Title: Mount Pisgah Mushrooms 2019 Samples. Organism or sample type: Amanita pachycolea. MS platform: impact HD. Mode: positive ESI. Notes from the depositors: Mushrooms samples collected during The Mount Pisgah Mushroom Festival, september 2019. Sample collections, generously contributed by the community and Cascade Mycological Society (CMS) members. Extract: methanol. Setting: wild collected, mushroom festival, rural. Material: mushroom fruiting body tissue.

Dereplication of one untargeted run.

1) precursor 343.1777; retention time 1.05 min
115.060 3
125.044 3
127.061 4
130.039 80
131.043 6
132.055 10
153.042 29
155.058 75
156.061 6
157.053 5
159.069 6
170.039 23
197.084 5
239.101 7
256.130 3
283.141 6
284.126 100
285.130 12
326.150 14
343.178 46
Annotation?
Ion C18H23N4O3+; neutral C18H22N4O3, RDBE 10; structure open.
Peak formulas, by exact mass: 127.061 = C4H7N4O+; 130.039 = C7H4N3+; 132.055 = C7H6N3+; 153.042 = C7H7NO3+•; 155.058 = C7H9NO3+•; 284.126 = C15H16N4O2+•; 326.150 = C18H20N3O3+ (NH3 lost); 343.178 = precursor

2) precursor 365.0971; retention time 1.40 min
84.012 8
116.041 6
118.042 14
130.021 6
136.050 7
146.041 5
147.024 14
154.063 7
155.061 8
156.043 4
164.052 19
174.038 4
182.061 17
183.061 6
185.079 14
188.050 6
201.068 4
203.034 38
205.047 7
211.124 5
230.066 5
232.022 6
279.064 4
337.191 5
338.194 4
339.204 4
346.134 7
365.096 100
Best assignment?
Not annotated.

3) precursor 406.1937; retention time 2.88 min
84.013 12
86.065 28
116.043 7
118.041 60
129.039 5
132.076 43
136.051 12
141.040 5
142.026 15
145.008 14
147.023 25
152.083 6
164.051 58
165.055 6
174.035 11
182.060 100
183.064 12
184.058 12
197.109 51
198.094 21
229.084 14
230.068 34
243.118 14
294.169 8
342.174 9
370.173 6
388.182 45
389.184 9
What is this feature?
Level 4: C21H25F2N3O3 | [M+H]+.
Peak formulas, by exact mass: 118.041 = C3H5FN3O+; 132.076 = C4H10N3O2+; 142.026 = C4H4N3O3+; 152.083 = C4H11FN3O2+; 198.094 = C7H14F2NO3+; 229.084 = C12H11N3O2+•; 230.068 = C12H10N2O3+•; 370.173 = C21H22F2N3O+ (2 H2O lost); 388.182 = C21H24F2N3O2+ (H2O lost)

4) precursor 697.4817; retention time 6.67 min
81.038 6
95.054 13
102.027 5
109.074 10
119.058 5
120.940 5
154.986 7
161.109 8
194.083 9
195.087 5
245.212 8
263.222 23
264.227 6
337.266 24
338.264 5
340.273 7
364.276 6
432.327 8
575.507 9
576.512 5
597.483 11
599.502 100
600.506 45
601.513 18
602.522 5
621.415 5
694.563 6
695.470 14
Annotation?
Ion C39H70O8P+, likely [M+H]+ of C39H69O8P; structure open. Confidence 0.91.
Peak formulas, by exact mass: 245.212 = C14H29O3+; 263.222 = C14H31O4+; 599.502 = C39H67O4+ (H3PO4 lost)

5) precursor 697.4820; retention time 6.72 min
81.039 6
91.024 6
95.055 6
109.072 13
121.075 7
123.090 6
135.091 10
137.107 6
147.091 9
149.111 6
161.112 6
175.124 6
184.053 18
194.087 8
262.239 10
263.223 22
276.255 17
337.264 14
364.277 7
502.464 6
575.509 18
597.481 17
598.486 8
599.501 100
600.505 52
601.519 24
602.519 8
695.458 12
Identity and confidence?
Ion C39H70O8P+, likely [M+H]+ of C39H69O8P; structure open. Likely class: Glycerophospholipids. Confidence 0.91.
Peak formulas, by exact mass: 184.053 = C12H8O2+•; 263.223 = C14H31O4+; 599.501 = C39H67O4+ (H3PO4 lost); 601.519 = C39H69O4+ (HO4P lost)

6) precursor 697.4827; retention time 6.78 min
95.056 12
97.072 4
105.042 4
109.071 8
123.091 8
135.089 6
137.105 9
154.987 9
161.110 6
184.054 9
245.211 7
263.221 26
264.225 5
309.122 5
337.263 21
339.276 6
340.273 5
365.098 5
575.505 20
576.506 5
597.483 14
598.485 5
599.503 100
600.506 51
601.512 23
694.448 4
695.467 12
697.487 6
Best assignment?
Ion C39H70O8P+, likely [M+H]+ of C39H69O8P; structure open. Likely class: Glycerophospholipids. Confidence 0.91.
Peak formulas, by exact mass: 245.211 = C14H29O3+; 263.221 = C14H31O4+; 575.505 = C37H67O4+; 599.503 = C39H67O4+ (H3PO4 lost); 697.487 = precursor

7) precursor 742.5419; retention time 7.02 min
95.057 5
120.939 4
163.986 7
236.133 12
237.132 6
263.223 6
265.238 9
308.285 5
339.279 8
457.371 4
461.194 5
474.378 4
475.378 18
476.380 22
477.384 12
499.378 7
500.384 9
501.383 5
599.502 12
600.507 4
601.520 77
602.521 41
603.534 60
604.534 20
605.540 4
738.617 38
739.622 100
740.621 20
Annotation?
Level 3: PE 36:3 | C41H76NO8P | [M+H]+.
Peak formulas, by exact mass: 475.378 = C30H51O4+; 499.378 = C25H56O7P+; 500.384 = C28H55NO4P+; 599.502 = C39H67O4+; 601.520 = C39H69O4+; 603.534 = C39H71O4+

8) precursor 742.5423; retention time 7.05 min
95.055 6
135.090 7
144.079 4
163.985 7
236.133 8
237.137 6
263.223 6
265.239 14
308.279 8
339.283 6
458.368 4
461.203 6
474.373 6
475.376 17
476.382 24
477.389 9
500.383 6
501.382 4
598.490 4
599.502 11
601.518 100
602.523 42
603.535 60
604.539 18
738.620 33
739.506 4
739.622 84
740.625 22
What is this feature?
Level 3: PE 36:3 | C41H76NO8P | [M+H]+.
Peak formulas, by exact mass: 474.373 = C26H53NO4P+; 475.376 = C30H51O4+; 599.502 = C39H67O4+; 601.518 = C39H69O4+; 603.535 = C39H71O4+

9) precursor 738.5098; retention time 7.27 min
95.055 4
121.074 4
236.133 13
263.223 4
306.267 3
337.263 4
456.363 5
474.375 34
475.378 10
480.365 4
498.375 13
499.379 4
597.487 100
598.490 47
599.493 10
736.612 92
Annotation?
phosphatidylethanolamine; PE 36:5; C41H72NO8P; [M+H]+.
Peak formulas, by exact mass: 263.223 = C14H31O4+; 597.487 = C39H65O4+

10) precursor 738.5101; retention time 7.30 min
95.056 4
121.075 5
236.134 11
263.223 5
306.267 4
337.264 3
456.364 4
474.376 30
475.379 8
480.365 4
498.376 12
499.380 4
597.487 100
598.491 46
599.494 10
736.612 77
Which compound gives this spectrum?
Fragments are those of a phosphatidylethanolamine. Mass fits PE 36:5, C41H72NO8P, as [M+H]+.
Peak formulas, by exact mass: 263.223 = C14H31O4+; 597.487 = C39H65O4+

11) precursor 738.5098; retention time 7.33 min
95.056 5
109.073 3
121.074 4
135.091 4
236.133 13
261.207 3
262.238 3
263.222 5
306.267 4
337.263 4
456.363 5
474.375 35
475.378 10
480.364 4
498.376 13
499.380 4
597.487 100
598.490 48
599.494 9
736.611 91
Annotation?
phosphatidylethanolamine; PE 36:5; C41H72NO8P; [M+H]+.
Peak formulas, by exact mass: 263.222 = C14H31O4+; 597.487 = C39H65O4+

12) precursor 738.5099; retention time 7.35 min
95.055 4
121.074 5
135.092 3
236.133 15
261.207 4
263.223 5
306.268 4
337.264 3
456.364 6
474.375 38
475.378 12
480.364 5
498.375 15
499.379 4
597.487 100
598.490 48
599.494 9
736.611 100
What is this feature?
phosphatidylethanolamine; PE 36:5; C41H72NO8P; [M+H]+. Sum composition; the individual chains are not resolved.
Peak formulas, by exact mass: 263.223 = C14H31O4+; 597.487 = C39H65O4+
